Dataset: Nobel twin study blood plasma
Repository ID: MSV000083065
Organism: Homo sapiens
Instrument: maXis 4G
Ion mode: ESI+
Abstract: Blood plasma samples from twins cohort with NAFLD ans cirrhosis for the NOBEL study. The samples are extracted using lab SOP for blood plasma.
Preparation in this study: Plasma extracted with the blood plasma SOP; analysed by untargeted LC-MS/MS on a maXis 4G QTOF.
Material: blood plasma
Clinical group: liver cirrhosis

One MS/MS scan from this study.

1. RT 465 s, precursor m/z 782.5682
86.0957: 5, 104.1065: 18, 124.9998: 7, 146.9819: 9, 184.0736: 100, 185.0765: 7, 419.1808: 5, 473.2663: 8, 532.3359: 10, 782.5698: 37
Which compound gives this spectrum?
The ion is C42H82NNaO8P+. Likely class: Glycerophospholipids. This ion alone may not settle the call.
Peak assignments: 86.0957 C5H12N+; 104.1065 C5H14NO+; 146.9819 C2H5NaO4P+; 473.2663 C24H42O7P+; 532.3359 C25H52NNaO7P+
